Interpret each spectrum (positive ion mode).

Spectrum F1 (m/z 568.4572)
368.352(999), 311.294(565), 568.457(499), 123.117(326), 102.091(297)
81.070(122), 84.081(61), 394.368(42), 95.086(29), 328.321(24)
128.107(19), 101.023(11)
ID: Ion formula C33H62NO6+; adduct and structure open. Likely class: Fatty Acyls. (p = 0.99). Observed at 386 s.
Annotated peaks: m/z 568.457 precursor; m/z 394.368 C25H48NO2+ loss of C8H14O4; m/z 368.352 C23H46NO2+; m/z 311.294 C20H39O2+; m/z 123.117 C9H15+; m/z 102.091 C5H12NO+; m/z 84.081 C5H10N+; m/z 81.070 C6H9+

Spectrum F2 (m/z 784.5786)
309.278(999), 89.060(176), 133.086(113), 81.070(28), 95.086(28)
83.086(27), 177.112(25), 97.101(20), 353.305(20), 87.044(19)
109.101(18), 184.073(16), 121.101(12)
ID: Ion C40H82NO13+, likely [M+NH4]+ of C40H78O13; structure open. (p = 0.98). Observed at 398 s.
Annotated peaks: m/z 309.278 C20H37O2+; m/z 133.086 C6H13O3+; m/z 89.060 C4H9O2+
Ranked candidates for C40H78O13 [M+NH4]+: 0.20 CCCCCCCCC=CCCCCCCCC(=O)OCCOCCOCCOCCOCCOCCOCCOCCOCCOCCOCCO (in silico); 0.80 none of these

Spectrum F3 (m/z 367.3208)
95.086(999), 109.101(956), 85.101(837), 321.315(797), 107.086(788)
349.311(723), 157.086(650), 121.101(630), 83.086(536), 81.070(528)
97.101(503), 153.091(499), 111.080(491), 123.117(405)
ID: Ion formula C23H43O3+; adduct and structure open. (p = 0.99). Observed at 413 s.
Annotated peaks: m/z 349.311 C23H41O2+ loss of H2O; m/z 321.315 C22H41O+ loss of CH2O2; m/z 157.086 C8H13O3+; m/z 153.091 C9H13O2+; m/z 123.117 C9H15+; m/z 121.101 C9H13+; m/z 111.080 C7H11O+; m/z 109.101 C8H13+; m/z 107.086 C8H11+; m/z 97.101 C7H13+; m/z 95.086 C7H11+; m/z 85.101 C6H13+; m/z 83.086 C6H11+; m/z 81.070 C6H9+

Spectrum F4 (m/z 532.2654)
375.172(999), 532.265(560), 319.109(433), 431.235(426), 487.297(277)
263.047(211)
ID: Unknown. Observed at 368 s.

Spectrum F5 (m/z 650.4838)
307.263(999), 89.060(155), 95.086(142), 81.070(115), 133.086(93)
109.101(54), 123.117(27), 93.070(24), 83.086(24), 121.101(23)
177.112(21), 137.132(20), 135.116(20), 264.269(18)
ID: Ion C34H68NO10+, likely [M+NH4]+ of C34H64O10; structure open. Likely class: Fatty Acyls. (p = 0.94). Observed at 382 s.
Annotated peaks: m/z 307.263 C20H35O2+; m/z 109.101 C8H13+; m/z 95.086 C7H11+; m/z 81.070 C6H9+
Ranked candidates for C34H64O10 [M+NH4]+: 0.19 CCCCCC=CCC=CCCCCCCCC(=O)OCCOCCOCCOCCOCCOCCOCCOCCO (in silico); 0.81 none of these

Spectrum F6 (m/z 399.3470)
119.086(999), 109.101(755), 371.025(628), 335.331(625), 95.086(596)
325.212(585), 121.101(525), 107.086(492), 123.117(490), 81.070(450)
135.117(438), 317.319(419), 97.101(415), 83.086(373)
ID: Ion C24H47O4+, likely [M+H]+ of C24H46O4; structure open. (p = 0.96). Observed at 379 s.
Annotated peaks: m/z 335.331 C23H43O+ loss of CH2O2 + H2O; m/z 317.319 C23H41+ loss of CH6O4; m/z 135.117 C10H15+; m/z 123.117 C9H15+; m/z 121.101 C9H13+; m/z 119.086 C9H11+; m/z 109.101 C8H13+; m/z 107.086 C8H11+; m/z 97.101 C7H13+; m/z 95.086 C7H11+; m/z 83.086 C6H11+; m/z 81.070 C6H9+

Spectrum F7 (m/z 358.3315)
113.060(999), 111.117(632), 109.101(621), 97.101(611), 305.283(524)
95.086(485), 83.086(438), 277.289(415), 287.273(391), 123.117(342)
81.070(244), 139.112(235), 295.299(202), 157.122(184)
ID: Ion C21H44NO3+, likely [M+NH4]+ of C21H40O3; structure open. (p = 0.97). Observed at 392 s.
Annotated peaks: m/z 305.283 C21H37O+ loss of 2 H2O + NH3; m/z 295.299 C20H39O+ loss of CH5NO2; m/z 287.273 C21H35+ loss of H9NO3; m/z 277.289 C20H37+ loss of CH7NO3; m/z 157.122 C9H17O2+; m/z 139.112 C9H15O+; m/z 123.117 C9H15+; m/z 113.060 C6H9O2+; m/z 111.117 C8H15+; m/z 109.101 C8H13+; m/z 97.101 C7H13+; m/z 95.086 C7H11+; m/z 83.086 C6H11+; m/z 81.070 C6H9+

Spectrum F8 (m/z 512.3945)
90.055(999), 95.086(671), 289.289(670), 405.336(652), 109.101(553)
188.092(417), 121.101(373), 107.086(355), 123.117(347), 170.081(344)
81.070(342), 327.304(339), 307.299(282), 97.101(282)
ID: Tentative composition C29H54NO6+. (p = 0.53). Observed at 400 s.
Annotated peaks: m/z 405.336 C26H45O3+ loss of C3H9NO3; m/z 307.299 C21H39O+; m/z 289.289 C21H37+; m/z 188.092 C8H14NO4+; m/z 170.081 C8H12NO3+; m/z 123.117 C9H15+; m/z 121.101 C9H13+; m/z 109.101 C8H13+; m/z 107.086 C8H11+; m/z 97.101 C7H13+; m/z 95.086 C7H11+; m/z 90.055 C3H8NO2+; m/z 81.070 C6H9+

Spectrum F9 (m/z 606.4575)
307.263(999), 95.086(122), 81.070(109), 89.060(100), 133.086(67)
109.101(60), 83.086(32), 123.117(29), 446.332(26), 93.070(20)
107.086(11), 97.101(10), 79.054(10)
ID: Ion C32H64NO9+, likely [M+NH4]+ of C32H60O9; structure open. Likely class: Fatty Acyls. (p = 0.90). Observed at 383 s.
Annotated peaks: m/z 307.263 C20H35O2+; m/z 109.101 C8H13+; m/z 95.086 C7H11+; m/z 81.070 C6H9+
Ranked candidates for C32H60O9 [M+NH4]+: 0.18 CCCCCC=CCC=CCCCCCCCC(=O)OCCOCCOCCOCCOCCOCCOCCO (in silico); 0.82 none of these

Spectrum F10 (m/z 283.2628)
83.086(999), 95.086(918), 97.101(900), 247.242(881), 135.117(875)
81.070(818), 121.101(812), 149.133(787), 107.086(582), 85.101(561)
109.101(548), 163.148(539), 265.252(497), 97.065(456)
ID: Ion formula C18H35O2+; adduct and structure open. (p = 1.00). Observed at 406 s.
Annotated peaks: m/z 265.252 C18H33O+ loss of H2O; m/z 247.242 C18H31+ loss of 2 H2O; m/z 149.133 C11H17+ loss of C7H18O2; m/z 135.117 C10H15+ loss of C8H20O2; m/z 121.101 C9H13+ loss of C9H22O2; m/z 109.101 C8H13+ loss of C10H22O2; m/z 107.086 C8H11+ loss of C10H24O2; m/z 97.101 C7H13+ loss of C11H22O2; m/z 97.065 C6H9O+ loss of C12H26O; m/z 95.086 C7H11+ loss of C11H24O2; m/z 85.101 C6H13+ loss of C12H22O2; m/z 83.086 C6H11+; m/z 81.070 C6H9+

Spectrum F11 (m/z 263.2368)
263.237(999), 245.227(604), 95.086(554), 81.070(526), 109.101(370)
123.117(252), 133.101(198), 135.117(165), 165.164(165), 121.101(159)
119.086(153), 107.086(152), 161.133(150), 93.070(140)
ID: Ion formula C18H31O+; adduct and structure open. Likely class: Fatty Acyls. (p = 1.00). Observed at 385 s.
Annotated peaks: m/z 263.237 precursor; m/z 245.227 C18H29+ loss of H2O; m/z 165.164 C12H21+ loss of C6H10O; m/z 161.133 C12H17+ loss of C6H14O; m/z 135.117 C10H15+ loss of C8H16O; m/z 133.101 C10H13+ loss of C8H18O; m/z 123.117 C9H15+ loss of C9H16O; m/z 121.101 C9H13+ loss of C9H18O; m/z 119.086 C9H11+ loss of C9H20O; m/z 109.101 C8H13+ loss of C10H18O; m/z 107.086 C8H11+ loss of C10H20O; m/z 95.086 C7H11+ loss of C11H20O; m/z 93.070 C7H9+ loss of C11H22O; m/z 81.070 C6H9+ loss of C12H22O

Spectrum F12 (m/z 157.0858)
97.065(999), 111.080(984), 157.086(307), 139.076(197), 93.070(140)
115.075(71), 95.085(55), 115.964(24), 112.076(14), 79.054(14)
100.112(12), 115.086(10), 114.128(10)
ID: Ion formula C8H13O3+; adduct and structure open. Likely class: Lactones. (p = 1.00). Observed at 415 s.
Annotated peaks: m/z 157.086 precursor; m/z 139.076 C8H11O2+ loss of H2O; m/z 115.075 C6H11O2+ loss of C2H2O; m/z 111.080 C7H11O+ loss of CH2O2; m/z 97.065 C6H9O+ loss of C2H4O2; m/z 95.085 C7H11+ loss of CH2O3; m/z 93.070 C7H9+ loss of CH2O2 + H2O

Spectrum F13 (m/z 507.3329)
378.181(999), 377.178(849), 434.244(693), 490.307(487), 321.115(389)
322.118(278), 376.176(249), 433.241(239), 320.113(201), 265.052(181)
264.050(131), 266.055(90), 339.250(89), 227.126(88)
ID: No annotation. Observed at 367 s.

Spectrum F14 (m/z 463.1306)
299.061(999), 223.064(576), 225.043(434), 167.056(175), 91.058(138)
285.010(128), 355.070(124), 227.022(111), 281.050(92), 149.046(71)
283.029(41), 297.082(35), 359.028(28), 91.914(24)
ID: Ion formula C23H22F3N2O3S+; adduct and structure open. (p = 0.99). Observed at 369 s.
Annotated peaks: m/z 299.061 C16H13NO3S+•; m/z 91.058 C4H11S+

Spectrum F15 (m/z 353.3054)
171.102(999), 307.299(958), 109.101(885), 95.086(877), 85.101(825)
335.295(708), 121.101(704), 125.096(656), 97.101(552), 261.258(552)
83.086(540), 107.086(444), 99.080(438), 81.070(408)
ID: Ion formula C22H41O3+; adduct and structure open. (p = 0.99). Observed at 397 s.
Annotated peaks: m/z 335.295 C22H39O2+ loss of H2O; m/z 307.299 C21H39O+ loss of CH2O2; m/z 261.258 C19H33+ loss of C3H8O3; m/z 171.102 C9H15O3+ loss of C13H26; m/z 125.096 C8H13O+; m/z 121.101 C9H13+; m/z 109.101 C8H13+; m/z 107.086 C8H11+; m/z 99.080 C6H11O+; m/z 97.101 C7H13+; m/z 95.086 C7H11+; m/z 85.101 C6H13+; m/z 83.086 C6H11+; m/z 81.070 C6H9+

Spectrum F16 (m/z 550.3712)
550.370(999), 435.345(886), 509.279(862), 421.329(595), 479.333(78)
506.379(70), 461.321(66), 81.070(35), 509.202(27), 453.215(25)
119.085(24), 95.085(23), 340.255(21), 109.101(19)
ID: Unknown. Observed at 405 s.

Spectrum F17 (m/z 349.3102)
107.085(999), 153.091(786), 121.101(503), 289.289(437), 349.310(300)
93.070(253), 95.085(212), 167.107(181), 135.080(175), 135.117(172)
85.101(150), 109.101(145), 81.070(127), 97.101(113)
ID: Ion formula C23H41O2+; adduct and structure open. (p = 0.95). Observed at 415 s.
Annotated peaks: m/z 349.310 precursor; m/z 289.289 C21H37+ loss of C2H4O2; m/z 167.107 C10H15O2+ loss of C13H26; m/z 153.091 C9H13O2+ loss of C14H28; m/z 135.117 C10H15+; m/z 135.080 C9H11O+; m/z 121.101 C9H13+; m/z 109.101 C8H13+; m/z 107.085 C8H11+; m/z 97.101 C7H13+; m/z 95.085 C7H11+; m/z 93.070 C7H9+; m/z 85.101 C6H13+; m/z 81.070 C6H9+

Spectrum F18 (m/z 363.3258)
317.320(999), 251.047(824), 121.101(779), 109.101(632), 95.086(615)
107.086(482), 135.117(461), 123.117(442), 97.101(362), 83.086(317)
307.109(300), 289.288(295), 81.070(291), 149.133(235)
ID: Ion formula C24H43O2+; adduct and structure open. (p = 0.99). Observed at 378 s.
Annotated peaks: m/z 317.320 C23H41+ loss of CH2O2; m/z 289.288 C21H37+ loss of C3H6O2; m/z 149.133 C11H17+; m/z 135.117 C10H15+; m/z 123.117 C9H15+; m/z 121.101 C9H13+; m/z 109.101 C8H13+; m/z 107.086 C8H11+; m/z 97.101 C7H13+; m/z 95.086 C7H11+; m/z 83.086 C6H11+; m/z 81.070 C6H9+

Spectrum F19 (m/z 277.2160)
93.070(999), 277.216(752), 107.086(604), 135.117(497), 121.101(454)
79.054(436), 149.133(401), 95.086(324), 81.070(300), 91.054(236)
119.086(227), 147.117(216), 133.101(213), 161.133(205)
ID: Ion formula C18H29O2+; adduct and structure open. (p = 1.00). Observed at 408 s.
Annotated peaks: m/z 277.216 precursor; m/z 161.133 C12H17+ loss of C6H12O2; m/z 149.133 C11H17+ loss of C7H12O2; m/z 147.117 C11H15+ loss of C7H14O2; m/z 135.117 C10H15+ loss of C8H14O2; m/z 133.101 C10H13+ loss of C8H16O2; m/z 121.101 C9H13+ loss of C9H16O2; m/z 119.086 C9H11+ loss of C9H18O2; m/z 107.086 C8H11+ loss of C10H18O2; m/z 95.086 C7H11+ loss of C11H18O2; m/z 93.070 C7H9+ loss of C11H20O2; m/z 91.054 C7H7+ loss of C11H22O2; m/z 81.070 C6H9+ loss of C12H20O2; m/z 79.054 C6H7+ loss of C12H22O2

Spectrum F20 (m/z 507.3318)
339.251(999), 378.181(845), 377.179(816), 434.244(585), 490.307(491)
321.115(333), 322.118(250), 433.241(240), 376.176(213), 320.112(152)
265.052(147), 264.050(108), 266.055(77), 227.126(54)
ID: Not annotated. Observed at 365 s.

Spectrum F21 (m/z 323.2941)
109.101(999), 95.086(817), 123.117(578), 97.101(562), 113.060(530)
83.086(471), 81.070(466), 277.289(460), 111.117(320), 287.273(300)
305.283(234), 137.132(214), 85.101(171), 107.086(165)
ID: Ion formula C21H39O2+; adduct and structure open. (p = 0.99). Observed at 392 s.
Annotated peaks: m/z 305.283 C21H37O+ loss of H2O; m/z 287.273 C21H35+ loss of 2 H2O; m/z 277.289 C20H37+ loss of CH2O2; m/z 137.132 C10H17+ loss of C11H22O2; m/z 123.117 C9H15+; m/z 113.060 C6H9O2+; m/z 111.117 C8H15+; m/z 109.101 C8H13+; m/z 107.086 C8H11+; m/z 97.101 C7H13+; m/z 95.086 C7H11+; m/z 85.101 C6H13+; m/z 83.086 C6H11+; m/z 81.070 C6H9+

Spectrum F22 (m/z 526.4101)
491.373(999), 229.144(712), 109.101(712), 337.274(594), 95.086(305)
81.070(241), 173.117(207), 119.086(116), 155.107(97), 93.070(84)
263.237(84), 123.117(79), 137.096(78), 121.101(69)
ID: Ion formula C30H56NO6+; adduct and structure open. Likely class: Glycerolipids. (p = 1.00). Observed at 419 s.
Annotated peaks: m/z 491.373 C30H51O5+ loss of H2O + NH3; m/z 337.274 C21H37O3+ loss of C9H19NO3; m/z 263.237 C18H31O+; m/z 229.144 C12H21O4+; m/z 173.117 C9H17O3+; m/z 155.107 C9H15O2+; m/z 137.096 C9H13O+; m/z 123.117 C9H15+; m/z 121.101 C9H13+; m/z 119.086 C9H11+; m/z 109.101 C8H13+; m/z 95.086 C7H11+; m/z 93.070 C7H9+; m/z 81.070 C6H9+

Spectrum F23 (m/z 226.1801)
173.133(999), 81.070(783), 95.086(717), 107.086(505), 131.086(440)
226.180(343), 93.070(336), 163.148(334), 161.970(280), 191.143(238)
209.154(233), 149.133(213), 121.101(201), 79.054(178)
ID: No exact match. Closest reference: Brassylic acid, O=C(O)CCCCCCCCCCCC(=O)O ([M+H-H2O]+ 227.1642), shifted by -0.9840 (+HN -O). Ion formula C13H24NO2+. The formula is firmer than the structure. Observed at 398 s.
Annotated peaks: m/z 226.180 precursor; m/z 209.154 C13H21O2+ loss of NH3; m/z 191.143 C13H19O+ loss of H2O + NH3; m/z 173.133 C13H17+ loss of 2 H2O + NH3; m/z 163.148 C12H19+ loss of CH5NO2; m/z 149.133 C11H17+ loss of C2H7NO2; m/z 131.086 C10H11+ loss of C3H13NO2; m/z 121.101 C9H13+ loss of C4H11NO2; m/z 107.086 C8H11+ loss of C5H13NO2; m/z 95.086 C7H11+ loss of C6H13NO2; m/z 93.070 C7H9+ loss of C6H15NO2; m/z 81.070 C6H9+ loss of C7H15NO2; m/z 79.054 C6H7+ loss of C7H17NO2

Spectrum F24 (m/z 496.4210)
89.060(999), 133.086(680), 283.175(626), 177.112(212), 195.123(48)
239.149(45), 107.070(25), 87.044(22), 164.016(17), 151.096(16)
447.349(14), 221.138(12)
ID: Ion C26H58NO7+, likely [M+NH4]+ of C26H54O7; structure open. Likely class: Organooxygen compounds. (p = 0.92). Observed at 380 s.
Annotated peaks: m/z 283.175 C12H27O7+; m/z 239.149 C10H23O6+; m/z 195.123 C8H19O5+
Ranked candidates for C26H54O7 [M+NH4]+: 0.30 3,6,9,12,15,18-Hexaoxadotriacontan-1-ol, CCCCCCCCCCCCCCOCCOCCOCCOCCOCCOCCO; 0.07 CCCCCCCCCCCCC(C)OCCOCCOCCOCCOCCOCCO (in silico); 0.63 none of these

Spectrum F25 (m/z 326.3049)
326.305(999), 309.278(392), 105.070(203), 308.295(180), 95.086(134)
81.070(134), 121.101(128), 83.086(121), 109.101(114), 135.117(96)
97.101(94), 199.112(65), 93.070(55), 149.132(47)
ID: Lipid NAE 18:1 (C20H39NO2, [M+H]+); chains and positions are not fixed. (p = 0.95). Observed at 364 s.
Annotated peaks: m/z 326.305 precursor; m/z 309.278 C20H37O2+ loss of NH3; m/z 308.295 C20H38NO+ loss of H2O; m/z 149.132 C11H17+ loss of C9H23NO2; m/z 135.117 C10H15+ loss of C10H25NO2; m/z 121.101 C9H13+; m/z 109.101 C8H13+; m/z 105.070 C8H9+; m/z 97.101 C7H13+; m/z 95.086 C7H11+; m/z 93.070 C7H9+; m/z 83.086 C6H11+; m/z 81.070 C6H9+

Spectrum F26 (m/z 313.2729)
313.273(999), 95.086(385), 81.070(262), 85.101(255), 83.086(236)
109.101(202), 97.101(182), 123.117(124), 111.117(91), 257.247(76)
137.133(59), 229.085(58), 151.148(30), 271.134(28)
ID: Ion formula C19H37O3+; adduct and structure open. Likely class: Glycerolipids. (p = 1.00). Observed at 373 s.
Annotated peaks: m/z 313.273 precursor; m/z 257.247 C16H33O2+ loss of C3H4O; m/z 151.148 C11H19+ loss of C8H18O3; m/z 137.133 C10H17+ loss of C9H20O3; m/z 123.117 C9H15+ loss of C10H22O3; m/z 111.117 C8H15+; m/z 109.101 C8H13+; m/z 97.101 C7H13+; m/z 95.086 C7H11+; m/z 85.101 C6H13+; m/z 83.086 C6H11+; m/z 81.070 C6H9+

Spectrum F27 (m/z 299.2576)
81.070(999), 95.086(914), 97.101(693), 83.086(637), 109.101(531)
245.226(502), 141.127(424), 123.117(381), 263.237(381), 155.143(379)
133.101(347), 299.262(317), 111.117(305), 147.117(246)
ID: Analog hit: FA 18:2 | [M+H]+ | delta +18.0106 | +H2O. Ion formula C18H35O3+. Likely change: water added: a hydrated form, or a less dehydrated ion of the same compound. The link is tentative. Observed at 406 s.
Annotated peaks: m/z 299.262 precursor; m/z 263.237 C18H31O+ loss of 2 H2O; m/z 245.226 C18H29+ loss of 3 H2O; m/z 155.143 C10H19O+ loss of C8H16O2; m/z 147.117 C11H15+ loss of C7H20O3; m/z 141.127 C9H17O+ loss of C9H18O2; m/z 133.101 C10H13+ loss of C8H22O3; m/z 123.117 C9H15+ loss of C9H20O3; m/z 111.117 C8H15+ loss of C10H20O3; m/z 109.101 C8H13+ loss of C10H22O3; m/z 97.101 C7H13+; m/z 95.086 C7H11+; m/z 83.086 C6H11+; m/z 81.070 C6H9+

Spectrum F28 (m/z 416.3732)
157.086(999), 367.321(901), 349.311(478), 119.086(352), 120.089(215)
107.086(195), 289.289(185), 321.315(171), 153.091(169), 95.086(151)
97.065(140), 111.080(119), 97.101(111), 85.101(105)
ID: Ion C24H50NO4+, likely [M+NH4]+ of C24H46O4; structure open. (p = 1.00). Observed at 417 s.
Annotated peaks: m/z 367.321 C23H43O3+ loss of CH7NO; m/z 349.311 C23H41O2+ loss of CH9NO2; m/z 321.315 C22H41O+ loss of C2H9NO3; m/z 289.289 C21H37+ loss of C3H13NO4; m/z 157.086 C8H13O3+; m/z 153.091 C9H13O2+; m/z 119.086 C9H11+; m/z 111.080 C7H11O+; m/z 107.086 C8H11+; m/z 97.101 C7H13+; m/z 97.065 C6H9O+; m/z 95.086 C7H11+; m/z 85.101 C6H13+

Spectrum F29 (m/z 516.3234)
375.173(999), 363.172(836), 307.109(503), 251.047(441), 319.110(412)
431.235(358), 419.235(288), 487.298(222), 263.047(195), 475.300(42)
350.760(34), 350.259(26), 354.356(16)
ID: Ion formula C30H47NO4P+; adduct and structure open. This ion alone may not settle the call. (p = 0.96). Observed at 377 s.
Annotated peaks: m/z 487.298 C29H44O4P+ loss of CH3N; m/z 431.235 C25H36O4P+ loss of C5H11N; m/z 419.235 C24H36O4P+ loss of C6H11N; m/z 375.173 C21H28O4P+ loss of C9H19N; m/z 363.172 C20H28O4P+ loss of C10H19N; m/z 319.110 C17H20O4P+ loss of C13H27N; m/z 307.109 C16H20O4P+; m/z 263.047 C13H12O4P+; m/z 251.047 C12H12O4P+

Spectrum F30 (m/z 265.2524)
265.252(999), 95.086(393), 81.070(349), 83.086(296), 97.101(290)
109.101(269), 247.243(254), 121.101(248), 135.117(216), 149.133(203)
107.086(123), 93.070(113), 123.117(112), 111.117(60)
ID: Ion formula C18H33O+; adduct and structure open. Likely class: Fatty Acyls. (p = 1.00). Observed at 408 s.
Annotated peaks: m/z 265.252 precursor; m/z 247.243 C18H31+ loss of H2O; m/z 149.133 C11H17+ loss of C7H16O; m/z 135.117 C10H15+ loss of C8H18O; m/z 123.117 C9H15+ loss of C9H18O; m/z 121.101 C9H13+ loss of C9H20O; m/z 111.117 C8H15+ loss of C10H18O; m/z 109.101 C8H13+ loss of C10H20O; m/z 107.086 C8H11+ loss of C10H22O; m/z 97.101 C7H13+ loss of C11H20O; m/z 95.086 C7H11+ loss of C11H22O; m/z 93.070 C7H9+ loss of C11H24O; m/z 83.086 C6H11+ loss of C12H22O; m/z 81.070 C6H9+ loss of C12H24O

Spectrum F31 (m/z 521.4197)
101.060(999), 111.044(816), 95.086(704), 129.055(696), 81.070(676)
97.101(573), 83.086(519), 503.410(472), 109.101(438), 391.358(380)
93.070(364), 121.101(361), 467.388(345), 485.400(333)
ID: Ion C32H57O5+, likely [M+H]+ of C32H56O5; structure open. (p = 0.72). Observed at 400 s.
Annotated peaks: m/z 503.410 C32H55O4+ loss of H2O; m/z 485.400 C32H53O3+ loss of 2 H2O; m/z 467.388 C32H51O2+ loss of 3 H2O; m/z 391.358 C26H47O2+ loss of C6H10O3; m/z 129.055 C6H9O3+; m/z 121.101 C9H13+; m/z 111.044 C6H7O2+; m/z 109.101 C8H13+; m/z 101.060 C5H9O2+; m/z 97.101 C7H13+; m/z 95.086 C7H11+; m/z 93.070 C7H9+; m/z 83.086 C6H11+; m/z 81.070 C6H9+

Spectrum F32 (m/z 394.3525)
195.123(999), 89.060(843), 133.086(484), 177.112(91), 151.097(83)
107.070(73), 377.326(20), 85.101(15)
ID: Ion C21H48NO5+, likely [M+NH4]+ of C21H44O5; structure open. Likely class: Organooxygen compounds. (p = 0.98). Observed at 363 s.
Annotated peaks: m/z 195.123 C8H19O5+ loss of C13H29N; m/z 151.097 C6H15O4+; m/z 107.070 C4H11O3+
Ranked candidates for C21H44O5 [M+NH4]+: 0.13 2-[2-[2-(2-tridecoxyethoxy)ethoxy]ethoxy]ethanol, CCCCCCCCCCCCCOCCOCCOCCOCCO; 0.06 2-[2-[2-(2-tridecan-7-yloxyethoxy)ethoxy]ethoxy]ethanol, CCCCCCC(CCCCCC)OCCOCCOCCOCCO; 0.04 CCCCCCCCCCCC(C)OCCOCCOCCOCCO (in silico); 0.77 none of these

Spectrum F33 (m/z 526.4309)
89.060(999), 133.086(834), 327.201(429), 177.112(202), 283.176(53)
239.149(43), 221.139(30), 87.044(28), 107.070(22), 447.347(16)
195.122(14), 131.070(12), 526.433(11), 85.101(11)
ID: Ion C27H60NO8+, likely [M+NH4]+ of C27H56O8; structure open. Likely class: Organooxygen compounds. (p = 0.99). Observed at 361 s.
Annotated peaks: m/z 526.433 precursor; m/z 327.201 C14H31O8+ loss of C13H29N; m/z 283.176 C12H27O7+; m/z 239.149 C10H23O6+
Ranked candidates for C27H56O8 [M+NH4]+: 0.19 CCCCCCCCCCCCCOCCOCCOCCOCCOCCOCCOCCO; 0.10 CCCCCCCCCCCC(C)OCCOCCOCCOCCOCCOCCOCCO (in silico); 0.71 none of these

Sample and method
Source: Homo sapiens
Instrument: Q Exactive
Study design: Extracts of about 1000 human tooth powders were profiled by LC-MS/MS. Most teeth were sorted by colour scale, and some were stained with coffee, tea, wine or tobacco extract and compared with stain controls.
Extract: methanol-water (1:1)
Material: tooth powder
Method: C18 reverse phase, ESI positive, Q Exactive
Clinical group: no disease reported
Dataset: phase2 1000 teeth
Accession: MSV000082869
